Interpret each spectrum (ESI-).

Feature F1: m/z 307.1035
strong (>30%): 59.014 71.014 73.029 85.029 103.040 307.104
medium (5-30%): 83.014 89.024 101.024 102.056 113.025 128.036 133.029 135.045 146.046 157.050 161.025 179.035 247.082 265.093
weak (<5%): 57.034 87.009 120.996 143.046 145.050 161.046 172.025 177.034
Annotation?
Composition C12H19O9-; not identified further. (p = 1.00). Collision energy 27.5.
Fragment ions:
  m/z 57.034 C3H5O-
  m/z 59.014 C2H3O2-
  m/z 71.014 C3H3O2-
  m/z 73.029 C3H5O2-
  m/z 83.014 C4H3O2-
  m/z 85.029 C4H5O2-
  m/z 87.009 C3H3O3-
  m/z 89.024 C3H5O3-
  m/z 101.024 C4H5O3-
  m/z 103.040 C4H7O3-
  m/z 113.025 C5H5O3-
  m/z 133.029 C8H5O2-
  m/z 135.045 C8H7O2-
  m/z 145.050 C6H9O4-
  m/z 157.050 C7H9O4-
  m/z 161.025 C9H5O3-
  m/z 161.046 C6H9O5-
  m/z 179.035 C9H7O4-
  m/z 247.082 C10H15O7- (loss of C2H4O2)
  m/z 265.093 C10H17O8- (loss of C2H2O)
  m/z 307.104 C12H19O9- (precursor)

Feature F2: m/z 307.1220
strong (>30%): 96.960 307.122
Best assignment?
Ion C13H23O6S-, likely [M-H]- of C13H24O6S; structure open. (p = 0.99). Collision energy 27.5.
Fragment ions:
  m/z 96.960 HO4S-
  m/z 307.122 C13H23O6S- (precursor)

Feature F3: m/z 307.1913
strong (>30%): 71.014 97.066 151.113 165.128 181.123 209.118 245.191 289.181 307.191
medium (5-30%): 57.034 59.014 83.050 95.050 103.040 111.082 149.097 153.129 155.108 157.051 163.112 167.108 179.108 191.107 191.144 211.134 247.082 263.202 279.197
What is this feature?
Ion C18H27O4-, likely [M-H]- of C18H28O4; structure open. (p = 1.00). Collision energy 27.5.
Fragment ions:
  m/z 57.034 C3H5O-
  m/z 59.014 C2H3O2-
  m/z 71.014 C3H3O2-
  m/z 83.050 C5H7O-
  m/z 95.050 C6H7O-
  m/z 97.066 C6H9O-
  m/z 103.040 C4H7O3-
  m/z 111.082 C7H11O-
  m/z 149.097 C10H13O-
  m/z 151.113 C10H15O-
  m/z 153.129 C10H17O-
  m/z 155.108 C9H15O2-
  m/z 157.051 C7H9O4-
  m/z 163.112 C11H15O-
  m/z 165.128 C11H17O-
  m/z 167.108 C10H15O2-
  m/z 179.108 C11H15O2-
  m/z 181.123 C11H17O2-
  m/z 191.107 C12H15O2-
  m/z 191.144 C13H19O-
  m/z 209.118 C12H17O3- (loss of C6H10O)
  m/z 211.134 C12H19O3- (loss of C6H8O)
  m/z 263.202 C17H27O2- (loss of CO2)
  m/z 279.197 C17H27O3- (loss of CO)
  m/z 289.181 C18H25O3- (loss of H2O)
  m/z 307.191 C18H27O4- (precursor)

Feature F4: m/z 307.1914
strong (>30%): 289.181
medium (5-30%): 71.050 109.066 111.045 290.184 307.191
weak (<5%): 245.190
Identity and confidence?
Ion C18H27O4-, likely [M-H]- of C18H28O4; structure open. (p = 1.00). Collision energy 27.5.
Candidates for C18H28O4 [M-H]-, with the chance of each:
  8-[2-oxo-5-[(E)-3-oxopent-1-enyl]cyclopentyl]octanoic acid, CCC(=O)C=CC1CCC(=O)C1CCCCCCCC(=O)O 0.22
  something else 0.78
Fragment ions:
  m/z 71.050 C4H7O-
  m/z 109.066 C7H9O-
  m/z 111.045 C6H7O2-
  m/z 289.181 C18H25O3- (loss of H2O)
  m/z 307.191 C18H27O4- (precursor)

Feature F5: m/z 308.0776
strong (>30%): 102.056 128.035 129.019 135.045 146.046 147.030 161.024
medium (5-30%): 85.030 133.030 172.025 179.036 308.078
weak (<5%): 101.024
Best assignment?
Composition C14H14NO7-; not identified further. (p = 1.00). Collision energy 27.5.
Fragment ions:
  m/z 85.030 C4H5O2-
  m/z 101.024 C4H5O3-
  m/z 102.056 C4H8NO2-
  m/z 128.035 C5H6NO3-
  m/z 129.019 C5H5O4-
  m/z 133.030 C8H5O2-
  m/z 135.045 C8H7O2-
  m/z 146.046 C5H8NO4-
  m/z 147.030 C5H7O5-
  m/z 161.024 C9H5O3-
  m/z 172.025 C6H6NO5-
  m/z 179.036 C9H7O4-
  m/z 308.078 C14H14NO7- (precursor)

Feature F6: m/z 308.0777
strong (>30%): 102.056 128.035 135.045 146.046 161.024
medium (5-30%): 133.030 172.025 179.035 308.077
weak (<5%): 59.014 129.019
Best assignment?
Composition C14H14NO7-; not identified further. Class: Carboxylic acids and derivatives. (p = 1.00). Collision energy 27.5.
Fragment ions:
  m/z 59.014 C2H3O2-
  m/z 102.056 C4H8NO2-
  m/z 128.035 C5H6NO3-
  m/z 129.019 C5H5O4-
  m/z 133.030 C8H5O2-
  m/z 135.045 C8H7O2-
  m/z 146.046 C5H8NO4-
  m/z 161.024 C9H5O3-
  m/z 172.025 C6H6NO5-
  m/z 179.035 C9H7O4-
  m/z 308.077 C14H14NO7- (precursor)

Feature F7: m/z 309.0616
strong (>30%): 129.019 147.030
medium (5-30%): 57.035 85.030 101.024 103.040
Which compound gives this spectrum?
Ion C14H13O8-, likely [M-H]- of C14H14O8; structure open. (p = 1.00). Collision energy 27.5.
Candidates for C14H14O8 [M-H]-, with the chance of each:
  2-[3-(3,4-dihydroxyphenyl)prop-2-enoyloxy]pentanedioic acid, O=C(O)CCC(OC(=O)C=Cc1ccc(O)c(O)c1)C(=O)O 0.30
  something else 0.70
Fragment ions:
  m/z 57.035 C3H5O-
  m/z 85.030 C4H5O2-
  m/z 101.024 C4H5O3-
  m/z 103.040 C4H7O3-
  m/z 129.019 C5H5O4-
  m/z 147.030 C5H7O5-

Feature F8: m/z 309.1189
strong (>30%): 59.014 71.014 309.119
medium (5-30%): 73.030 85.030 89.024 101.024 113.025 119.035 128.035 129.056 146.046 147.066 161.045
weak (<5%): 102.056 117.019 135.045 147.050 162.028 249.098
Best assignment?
Level 3: related to the [M-H]- ion of Trehalose, OCC1OC(OC2OC(CO)C(O)C(O)C2O)C(O)C(O)C1O, with -O2 (-31.9898 Da). That gives C12H22O9 ([M-H]-). Suggests two oxygens fewer. Treat the relationship as a lead only. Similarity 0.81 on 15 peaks. Collision energy 27.5.
Fragment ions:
  m/z 59.014 C2H3O2-
  m/z 71.014 C3H3O2-
  m/z 73.030 C3H5O2-
  m/z 85.030 C4H5O2-
  m/z 89.024 C3H5O3-
  m/z 101.024 C4H5O3-
  m/z 113.025 C5H5O3-
  m/z 119.035 C4H7O4-
  m/z 129.056 C6H9O3-
  m/z 147.066 C6H11O4-
  m/z 161.045 C6H9O5-
  m/z 309.119 C12H21O9- (precursor)

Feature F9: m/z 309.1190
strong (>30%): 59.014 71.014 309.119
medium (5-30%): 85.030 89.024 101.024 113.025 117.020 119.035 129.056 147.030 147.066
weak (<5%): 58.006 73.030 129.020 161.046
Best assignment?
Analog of Trehalose (OCC1OC(OC2OC(CO)C(O)C(O)C2O)C(O)C(O)C1O); mass difference -31.9898, -O2. Likely C12H22O9, observed as [M-H]-. Likely change: two oxygens fewer. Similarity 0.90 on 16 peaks. Collision energy 27.5.
Fragment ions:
  m/z 59.014 C2H3O2-
  m/z 71.014 C3H3O2-
  m/z 73.030 C3H5O2-
  m/z 85.030 C4H5O2-
  m/z 89.024 C3H5O3-
  m/z 101.024 C4H5O3-
  m/z 113.025 C5H5O3-
  m/z 119.035 C4H7O4-
  m/z 129.056 C6H9O3-
  m/z 147.066 C6H11O4-
  m/z 161.046 C6H9O5-
  m/z 309.119 C12H21O9- (precursor)

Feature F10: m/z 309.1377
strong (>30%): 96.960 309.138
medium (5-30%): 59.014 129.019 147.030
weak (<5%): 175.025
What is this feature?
Ion C13H25O6S-, likely [M-H]- of C13H26O6S; structure open. (p = 0.99). Collision energy 27.5.
Fragment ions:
  m/z 59.014 C2H3O2-
  m/z 96.960 HO4S-
  m/z 129.019 C5H5O4-
  m/z 147.030 C5H7O5-
  m/z 175.025 C6H7O6-
  m/z 309.138 C13H25O6S- (precursor)

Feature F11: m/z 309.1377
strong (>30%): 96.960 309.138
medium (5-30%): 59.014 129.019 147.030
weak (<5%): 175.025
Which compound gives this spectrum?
Ion C13H25O6S-, likely [M-H]- of C13H26O6S; structure open. (p = 0.99). Collision energy 27.5.
Fragment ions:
  m/z 59.014 C2H3O2-
  m/z 96.960 HO4S-
  m/z 129.019 C5H5O4-
  m/z 147.030 C5H7O5-
  m/z 175.025 C6H7O6-
  m/z 309.138 C13H25O6S- (precursor)

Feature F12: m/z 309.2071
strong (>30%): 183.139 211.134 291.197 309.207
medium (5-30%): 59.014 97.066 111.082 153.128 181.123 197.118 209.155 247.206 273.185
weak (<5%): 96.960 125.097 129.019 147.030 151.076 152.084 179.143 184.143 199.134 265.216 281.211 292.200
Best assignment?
Composition C18H29O4-; not identified further. (p = 1.00). Collision energy 27.5.
Fragment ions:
  m/z 59.014 C2H3O2-
  m/z 97.066 C6H9O-
  m/z 111.082 C7H11O-
  m/z 125.097 C8H13O-
  m/z 129.019 C5H5O4-
  m/z 151.076 C9H11O2-
  m/z 153.128 C10H17O-
  m/z 181.123 C11H17O2-
  m/z 183.139 C11H19O2-
  m/z 197.118 C11H17O3-
  m/z 199.134 C11H19O3-
  m/z 209.155 C13H21O2-
  m/z 211.134 C12H19O3- (loss of C6H10O)
  m/z 291.197 C18H27O3- (loss of H2O)
  m/z 309.207 C18H29O4- (precursor)

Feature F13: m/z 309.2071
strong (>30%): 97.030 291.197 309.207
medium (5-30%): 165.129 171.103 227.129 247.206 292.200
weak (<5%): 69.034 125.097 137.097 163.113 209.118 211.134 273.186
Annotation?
Composition C18H29O4-; not identified further. (p = 1.00). Collision energy 27.5.
Fragment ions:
  m/z 69.034 C4H5O-
  m/z 97.030 C5H5O2-
  m/z 125.097 C8H13O-
  m/z 137.097 C9H13O-
  m/z 163.113 C11H15O-
  m/z 165.129 C11H17O-
  m/z 171.103 C9H15O3-
  m/z 209.118 C12H17O3-
  m/z 211.134 C12H19O3- (loss of C6H10O)
  m/z 227.129 C12H19O4- (loss of C6H10)
  m/z 247.206 C17H27O- (loss of CH2O3)
  m/z 273.186 C18H25O2- (loss of 2 H2O)
  m/z 291.197 C18H27O3- (loss of H2O)
  m/z 309.207 C18H29O4- (precursor)

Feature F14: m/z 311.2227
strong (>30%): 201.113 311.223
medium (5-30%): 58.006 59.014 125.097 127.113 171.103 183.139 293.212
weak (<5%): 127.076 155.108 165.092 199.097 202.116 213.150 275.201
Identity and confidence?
Composition C18H31O4-; not identified further. (p = 1.00). Collision energy 27.5.
Fragment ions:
  m/z 59.014 C2H3O2-
  m/z 125.097 C8H13O-
  m/z 127.076 C7H11O2-
  m/z 127.113 C8H15O-
  m/z 155.108 C9H15O2-
  m/z 165.092 C10H13O2-
  m/z 171.103 C9H15O3-
  m/z 183.139 C11H19O2-
  m/z 201.113 C10H17O4-
  m/z 213.150 C12H21O3- (loss of C6H10O)
  m/z 293.212 C18H29O3- (loss of H2O)
  m/z 311.223 C18H31O4- (precursor)

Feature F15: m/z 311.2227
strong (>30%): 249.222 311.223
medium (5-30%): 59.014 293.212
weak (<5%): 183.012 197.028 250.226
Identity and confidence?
Composition C18H31O4-; not identified further. (p = 1.00). Collision energy 27.5.
Fragment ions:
  m/z 59.014 C2H3O2-
  m/z 249.222 C17H29O- (loss of CH2O3)
  m/z 293.212 C18H29O3- (loss of H2O)
  m/z 311.223 C18H31O4- (precursor)

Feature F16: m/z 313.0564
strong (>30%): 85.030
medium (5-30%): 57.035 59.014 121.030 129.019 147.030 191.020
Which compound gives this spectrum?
Ion C13H13O9-, likely [M-H]- of C13H14O9; structure open. (p = 0.99). Collision energy 27.5.
Candidates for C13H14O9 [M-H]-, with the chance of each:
  2-benzoyloxy-3,4,5-trihydroxyhexanedioic acid, O=C(OC(C(=O)O)C(O)C(O)C(O)C(=O)O)c1ccccc1 0.46
  something else 0.54
Fragment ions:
  m/z 57.035 C3H5O-
  m/z 59.014 C2H3O2-
  m/z 85.030 C4H5O2-
  m/z 121.030 C7H5O2-
  m/z 129.019 C5H5O4-
  m/z 147.030 C5H7O5-
  m/z 191.020 C6H7O7-

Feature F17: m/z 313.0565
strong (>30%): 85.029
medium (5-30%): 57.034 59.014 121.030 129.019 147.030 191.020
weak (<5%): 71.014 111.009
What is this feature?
Ion C13H13O9-, likely [M-H]- of C13H14O9; structure open. (p = 0.99). Collision energy 27.5.
Candidates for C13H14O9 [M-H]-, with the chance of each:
  2-benzoyloxy-3,4,5-trihydroxyhexanedioic acid, O=C(OC(C(=O)O)C(O)C(O)C(O)C(=O)O)c1ccccc1 0.46
  something else 0.54
Fragment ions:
  m/z 57.034 C3H5O-
  m/z 59.014 C2H3O2-
  m/z 71.014 C3H3O2-
  m/z 85.029 C4H5O2-
  m/z 111.009 C5H3O3-
  m/z 121.030 C7H5O2-
  m/z 129.019 C5H5O4-
  m/z 147.030 C5H7O5-
  m/z 191.020 C6H7O7-

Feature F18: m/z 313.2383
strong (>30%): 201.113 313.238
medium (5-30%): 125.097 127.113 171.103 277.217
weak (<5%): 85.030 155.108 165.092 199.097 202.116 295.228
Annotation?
C18H34O4, seen as [M-H]-: FA 18:1;O2. Only the carbons, unsaturation and extra oxygens of the chain are known. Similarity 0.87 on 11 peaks. Collision energy 27.5.
Fragment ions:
  m/z 125.097 C8H13O-
  m/z 127.113 C8H15O-
  m/z 155.108 C9H15O2-
  m/z 165.092 C10H13O2-
  m/z 171.103 C9H15O3-
  m/z 199.097 C10H15O4-
  m/z 201.113 C10H17O4-
  m/z 277.217 C18H29O2- (loss of 2 H2O)
  m/z 295.228 C18H31O3- (loss of H2O)
  m/z 313.238 C18H33O4- (precursor)

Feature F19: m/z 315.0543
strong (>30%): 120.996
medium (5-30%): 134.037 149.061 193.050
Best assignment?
Ion C13H15O7S-, likely [M-H]- of C13H16O7S; structure open. (p = 0.97). Collision energy 27.5.
Candidates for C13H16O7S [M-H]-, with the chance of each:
  COc1cc(C(CC(=O)O)SCC(O)C(=O)O)ccc1O (in silico) 0.16
  something else 0.84
Fragment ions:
  m/z 120.996 C3H5O3S-
  m/z 134.037 C8H6O2-•
  m/z 149.061 C9H9O2-

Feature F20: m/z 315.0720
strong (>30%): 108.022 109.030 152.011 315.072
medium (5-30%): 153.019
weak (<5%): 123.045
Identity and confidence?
Ion C13H15O9-, likely [M-H]- of C13H16O9; structure open. (p = 1.00). Collision energy 27.5.
Candidates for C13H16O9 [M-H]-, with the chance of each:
  gentisic acid 5-O-beta-glucoside, O=C(O)c1cc(OC2OC(CO)C(O)C(O)C2O)ccc1O 0.15
  Protocatechuic acid 4-O-beta-glucoside, O=C(O)c1ccc(OC2OC(CO)C(O)C(O)C2O)c(O)c1 0.04
  2,3-dihydroxybenzoic acid 3-O-glucoside, O=C(O)c1cccc(OC2OC(CO)C(O)C(O)C2O)c1O 0.03
  2,5-dihydroxybenzoic acid 2-O-glucoside, O=C(O)c1cc(O)ccc1OC1OC(CO)C(O)C(O)C1O 0.03
  something else 0.75
Fragment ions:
  m/z 108.022 C6H4O2-•
  m/z 109.030 C6H5O2-
  m/z 123.045 C7H7O2-
  m/z 152.011 C7H4O4-•
  m/z 153.019 C7H5O4-
  m/z 315.072 C13H15O9- (precursor)

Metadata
Species named by the depositors: Melia azedarach
MS platform: Q Exactive
Study: Reference metabolome of Melia azedarach, several tissues, redundant spectra removed
